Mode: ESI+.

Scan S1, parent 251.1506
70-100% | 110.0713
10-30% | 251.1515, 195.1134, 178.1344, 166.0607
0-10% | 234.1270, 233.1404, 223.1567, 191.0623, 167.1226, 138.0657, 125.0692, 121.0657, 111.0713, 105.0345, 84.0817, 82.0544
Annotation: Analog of Histidinyl-Isoleucine (CCC(C)C(NC(=O)C(N)Cc1c[nH]cn1)C(=O)O); mass difference -18.0106, -H2O. Ion formula C12H19N4O2+. Treat the relationship as a lead only. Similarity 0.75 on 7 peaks. Retention time: 0.5 min.
Assigned peaks: m/z 84.0817 C5H10N+ (C7H9N3O2 lost) | m/z 110.0713 C5H8N3+ (C7H11NO2 lost) | m/z 138.0657 C6H8N3O+ (C6H11NO lost) | m/z 166.0607 C7H8N3O2+ (C5H11N lost) | m/z 178.1344 C10H16N3+ (C2H3NO2 lost) | m/z 223.1567 C11H19N4O+ (CO lost) | m/z 233.1404 C12H17N4O+ (H2O lost) | m/z 251.1515 C12H19N4O2+ (precursor)

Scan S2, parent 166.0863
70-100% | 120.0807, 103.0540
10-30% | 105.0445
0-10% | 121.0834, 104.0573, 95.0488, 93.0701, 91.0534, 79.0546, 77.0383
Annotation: Neutral formula C9H11NO2 ([M+H]+); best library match Phenylalanine, SMILES NC(Cc1ccccc1)C(=O)O. (Organic acids and derivatives > Carboxylic acids and derivatives). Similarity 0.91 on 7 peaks. Retention time: 0.5 min.
Assigned peaks: m/z 79.0546 C6H7+ (*c1ccccc1) | m/z 91.0534 C7H7+ benzyl/tropylium | m/z 93.0701 C7H9+ (*Cc1ccccc1) | m/z 95.0488 C6H7O+ (C3H5NO lost) | m/z 103.0540 C8H7+ (CH5NO2 lost) | m/z 120.0807 C8H10N+ phenylalanine immonium

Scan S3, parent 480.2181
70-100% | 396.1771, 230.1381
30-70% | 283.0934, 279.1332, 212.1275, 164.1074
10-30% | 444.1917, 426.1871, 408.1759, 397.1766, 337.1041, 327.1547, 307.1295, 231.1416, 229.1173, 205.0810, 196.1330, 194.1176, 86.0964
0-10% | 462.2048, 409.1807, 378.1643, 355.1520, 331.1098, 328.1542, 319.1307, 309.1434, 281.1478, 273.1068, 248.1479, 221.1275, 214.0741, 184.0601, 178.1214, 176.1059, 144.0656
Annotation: Likely formula C19H33N3O11 ([M+H]+, ion C19H34N3O11+). Estimated probability 0.91. Retention time: 0.7 min.
Assigned peaks: m/z 86.0964 C5H12N+ | m/z 144.0656 C6H10NO3+ | m/z 164.1074 C10H14NO+ | m/z 176.1059 C11H14NO+ | m/z 178.1214 C11H16NO+ | m/z 184.0601 C8H10NO4+ | m/z 194.1176 C11H16NO2+ | m/z 196.1330 C11H18NO2+ | m/z 205.0810 C7H13N2O5+ | m/z 212.1275 C11H18NO3+ | m/z 221.1275 C12H17N2O2+ | m/z 229.1173 C10H17N2O4+ | m/z 230.1381 C11H20NO4+ | m/z 248.1479 C11H22NO5+ | m/z 273.1068 C11H17N2O6+ | m/z 319.1307 C16H19N2O5+ (C3H15NO6 lost) | m/z 327.1547 C15H23N2O6+ (C4H11NO5 lost) | m/z 328.1542 C14H22N3O6+ (C5H12O5 lost) | m/z 355.1520 C16H23N2O7+ (C3H11NO4 lost) | m/z 378.1643 C18H24N3O6+ (CH10O5 lost) | m/z 396.1771 C18H26N3O7+ (CH8O4 lost) | m/z 408.1759 C19H26N3O7+ (H8O4 lost) | m/z 426.1871 C19H28N3O8+ (3 H2O lost) | m/z 462.2048 C19H32N3O10+ (H2O lost)

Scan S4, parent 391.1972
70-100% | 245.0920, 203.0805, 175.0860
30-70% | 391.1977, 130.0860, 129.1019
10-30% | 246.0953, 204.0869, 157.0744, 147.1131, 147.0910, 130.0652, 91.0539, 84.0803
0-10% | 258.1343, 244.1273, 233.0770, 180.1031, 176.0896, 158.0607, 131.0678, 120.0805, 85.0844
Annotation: Likely formula C19H26N4O5 ([M+H]+, ion C19H27N4O5+). Class: Carboxylic acids and derivatives. Estimated probability 0.97. Retention time: 0.7 min.
Assigned peaks: m/z 84.0803 C5H10N+ | m/z 91.0539 C7H7+ | m/z 120.0805 C8H10N+ | m/z 129.1019 C6H13N2O+ | m/z 130.0652 C9H8N+ | m/z 130.0860 C6H12NO2+ | m/z 147.0910 C9H11N2+ | m/z 147.1131 C6H15N2O2+ | m/z 158.0607 C10H8NO+ | m/z 175.0860 C10H11N2O+ | m/z 203.0805 C11H11N2O2+ (C8H16N2O3 lost) | m/z 204.0869 C8H14NO5+ (C11H13N3 lost) | m/z 245.0920 C13H13N2O3+ (C6H14N2O2 lost) | m/z 258.1343 C12H20NO5+ (C7H7N3 lost) | m/z 391.1977 C19H27N4O5+ (precursor)
Possible structures for C19H26N4O5 [M+H]+ (probability): 0.19 NCCCCC(NC(=O)CC1NC(=O)C(Cc2ccccc2)NC1=O)C(=O)O (in silico) | 0.81 other

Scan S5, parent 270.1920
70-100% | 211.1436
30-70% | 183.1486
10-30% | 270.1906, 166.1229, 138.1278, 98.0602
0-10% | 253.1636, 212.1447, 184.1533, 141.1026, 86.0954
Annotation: Likely formula C12H23N5O2 ([M+H]+, ion C12H24N5O2+). Class: Carboxylic acids and derivatives. Estimated probability 0.98. Retention time: 0.7 min.
Assigned peaks: m/z 86.0954 C5H12N+ (C7H12N4O2 lost) | m/z 98.0602 C5H8NO+ (C7H16N4O lost) | m/z 138.1278 C9H16N+ (C3H8N4O2 lost) | m/z 141.1026 C7H13N2O+ (C5H11N3O lost) | m/z 166.1229 C10H16NO+ (C2H8N4O lost) | m/z 183.1486 C10H19N2O+ (C2H5N3O lost) | m/z 211.1436 C11H19N2O2+ (CH5N3 lost) | m/z 253.1636 C12H21N4O2+ (NH3 lost) | m/z 270.1906 C12H24N5O2+ (precursor)
Possible structures for C12H23N5O2 [M+H]+ (probability): 0.44 cyclo(L-Leu-Arg), CC(C)CC1NC(=O)C(CCCNC(=N)N)NC1=O | 0.07 CCC(C)C1NC(=O)C(CCCNC(=N)N)NC1=O (in silico) | 0.49 other

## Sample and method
Source: Homo sapiens
MS platform: maXis
Preparation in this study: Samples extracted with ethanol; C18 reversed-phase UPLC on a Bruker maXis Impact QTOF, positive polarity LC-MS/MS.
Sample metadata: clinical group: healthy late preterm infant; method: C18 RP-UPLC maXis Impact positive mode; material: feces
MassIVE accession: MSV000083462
